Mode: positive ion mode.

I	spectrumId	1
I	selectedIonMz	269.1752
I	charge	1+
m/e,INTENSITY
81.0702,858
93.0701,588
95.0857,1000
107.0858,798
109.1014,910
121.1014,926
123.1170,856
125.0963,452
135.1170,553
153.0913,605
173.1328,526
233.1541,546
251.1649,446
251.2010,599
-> Ion formula C15H25O4+; adduct and structure open. Confidence 0.98. RT 564 s.
Assigned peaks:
- 81.0702 C6H9+
- 93.0701 C7H9+
- 95.0857 C7H11+
- 107.0858 C8H11+
- 109.1014 C8H13+
- 123.1170 C9H15+
- 125.0963 C8H13O+
- 135.1170 C10H15+
- 153.0913 C9H13O2+
- 173.1328 C13H17+ (C2H8O4 lost)
- 233.1541 C15H21O2+ (2 H2O lost)
- 251.1649 C15H23O3+ (H2O lost)

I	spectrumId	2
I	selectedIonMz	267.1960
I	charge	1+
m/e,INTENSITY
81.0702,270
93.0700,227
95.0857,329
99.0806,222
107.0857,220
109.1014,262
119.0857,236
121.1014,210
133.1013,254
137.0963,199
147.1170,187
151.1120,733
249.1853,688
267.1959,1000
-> Ion formula C16H27O3+; adduct and structure open. Confidence 1.00. RT 565 s.
Assigned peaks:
- 81.0702 C6H9+
- 93.0700 C7H9+
- 95.0857 C7H11+
- 99.0806 C6H11O+
- 107.0857 C8H11+
- 109.1014 C8H13+
- 119.0857 C9H11+
- 137.0963 C9H13O+
- 147.1170 C11H15+
- 151.1120 C10H15O+
- 249.1853 C16H25O2+ (H2O lost)
- 267.1959 C16H27O3+ (precursor)

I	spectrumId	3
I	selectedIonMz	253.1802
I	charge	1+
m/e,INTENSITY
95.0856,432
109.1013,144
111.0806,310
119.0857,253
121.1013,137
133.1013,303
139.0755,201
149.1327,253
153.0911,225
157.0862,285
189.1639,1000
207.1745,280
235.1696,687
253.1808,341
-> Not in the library, but it fragments like Valerenic acid (CC(=CC1CCC(C)C2CCC(C)=C12)C(=O)O) offset by +18.0106 = +H2O. That gives C15H25O3+. Probably water added: a hydrated form, or a less dehydrated ion of the same compound; the site is not known. The formula is firmer than the structure. RT 566 s.
Assigned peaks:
- 95.0856 C7H11+
- 109.1013 C8H13+
- 111.0806 C7H11O+
- 119.0857 C9H11+
- 139.0755 C8H11O2+
- 149.1327 C11H17+
- 153.0911 C9H13O2+
- 157.0862 C8H13O3+ (C7H12 lost)
- 189.1639 C14H21+ (CH2O2 + H2O lost)
- 207.1745 C14H23O+ (CH2O2 lost)
- 235.1696 C15H23O2+ (H2O lost)
- 253.1808 C15H25O3+ (precursor)

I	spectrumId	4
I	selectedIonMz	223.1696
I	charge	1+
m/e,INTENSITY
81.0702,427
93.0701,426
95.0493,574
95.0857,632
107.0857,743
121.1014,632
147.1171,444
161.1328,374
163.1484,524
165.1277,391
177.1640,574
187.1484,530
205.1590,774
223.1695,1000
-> Likely formula C14H22O2 ([M+H]+, ion C14H23O2+). Confidence 0.73. RT 566 s.
Assigned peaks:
- 81.0702 C6H9+
- 93.0701 C7H9+
- 95.0493 C6H7O+
- 95.0857 C7H11+
- 107.0857 C8H11+
- 147.1171 C11H15+ (C3H8O2 lost)
- 161.1328 C12H17+ (C2H6O2 lost)
- 163.1484 C12H19+ (C2H4O2 lost)
- 165.1277 C11H17O+ (C3H6O lost)
- 177.1640 C13H21+ (CH2O2 lost)
- 187.1484 C14H19+ (2 H2O lost)
- 205.1590 C14H21O+ (H2O lost)
- 223.1695 C14H23O2+ (precursor)

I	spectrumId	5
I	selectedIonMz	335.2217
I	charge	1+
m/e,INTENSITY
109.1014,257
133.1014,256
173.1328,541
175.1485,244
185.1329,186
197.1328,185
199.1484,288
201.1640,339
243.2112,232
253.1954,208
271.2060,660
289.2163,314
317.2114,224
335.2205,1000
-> Likely formula C20H30O4 ([M+H]+, ion C20H31O4+). Confidence 0.97. RT 567 s.
Assigned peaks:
- 109.1014 C8H13+
- 173.1328 C13H17+
- 175.1485 C13H19+
- 185.1329 C14H17+
- 199.1484 C15H19+
- 201.1640 C15H21+
- 243.2112 C18H27+ (C2H4O4 lost)
- 253.1954 C19H25+ (CH6O4 lost)
- 271.2060 C19H27O+ (CH2O2 + H2O lost)
- 289.2163 C19H29O2+ (CH2O2 lost)
- 317.2114 C20H29O3+ (H2O lost)
- 335.2205 C20H31O4+ (precursor)

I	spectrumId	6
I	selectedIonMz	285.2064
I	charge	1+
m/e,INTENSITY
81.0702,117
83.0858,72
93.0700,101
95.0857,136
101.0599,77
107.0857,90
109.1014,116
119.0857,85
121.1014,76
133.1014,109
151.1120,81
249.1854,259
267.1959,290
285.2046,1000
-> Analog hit: FA 18:2;O3 | [M+H-H2O]+ | delta -26.0157 | -C2H2. Ion formula C16H29O4+. The link is tentative. RT 568 s.
Assigned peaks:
- 81.0702 C6H9+
- 83.0858 C6H11+
- 93.0700 C7H9+
- 95.0857 C7H11+
- 107.0857 C8H11+
- 109.1014 C8H13+
- 119.0857 C9H11+
- 151.1120 C10H15O+
- 249.1854 C16H25O2+ (2 H2O lost)
- 267.1959 C16H27O3+ (H2O lost)
- 285.2046 C16H29O4+ (precursor)

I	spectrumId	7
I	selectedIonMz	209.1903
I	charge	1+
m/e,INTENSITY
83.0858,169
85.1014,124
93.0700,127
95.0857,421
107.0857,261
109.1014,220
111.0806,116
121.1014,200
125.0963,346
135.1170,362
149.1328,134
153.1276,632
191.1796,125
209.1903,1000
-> Ion formula C14H25O+; adduct and structure open. Confidence 1.00. RT 569 s.
Assigned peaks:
- 83.0858 C6H11+
- 85.1014 C6H13+
- 93.0700 C7H9+
- 95.0857 C7H11+
- 107.0857 C8H11+
- 109.1014 C8H13+
- 111.0806 C7H11O+ (C7H14 lost)
- 125.0963 C8H13O+ (C6H12 lost)
- 135.1170 C10H15+ (C4H10O lost)
- 149.1328 C11H17+ (C3H8O lost)
- 153.1276 C10H17O+ (C4H8 lost)
- 191.1796 C14H23+ (H2O lost)
- 209.1903 C14H25O+ (precursor)

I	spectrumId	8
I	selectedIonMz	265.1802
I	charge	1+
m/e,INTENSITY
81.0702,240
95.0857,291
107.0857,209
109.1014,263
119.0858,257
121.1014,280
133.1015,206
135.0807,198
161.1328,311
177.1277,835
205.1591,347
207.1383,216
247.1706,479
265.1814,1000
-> Ion formula C16H25O3+; adduct and structure open. Confidence 1.00. RT 569 s.
Assigned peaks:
- 81.0702 C6H9+
- 95.0857 C7H11+
- 107.0857 C8H11+
- 109.1014 C8H13+
- 119.0858 C9H11+
- 135.0807 C9H11O+
- 161.1328 C12H17+
- 177.1277 C12H17O+ (C4H8O2 lost)
- 205.1591 C14H21O+ (C2H4O2 lost)
- 207.1383 C13H19O2+ (C3H6O lost)
- 265.1814 C16H25O3+ (precursor)

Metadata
Source given for the study: environmental samples
MS platform: Q Exactive
Run details: material: aerosol filter extract
Title: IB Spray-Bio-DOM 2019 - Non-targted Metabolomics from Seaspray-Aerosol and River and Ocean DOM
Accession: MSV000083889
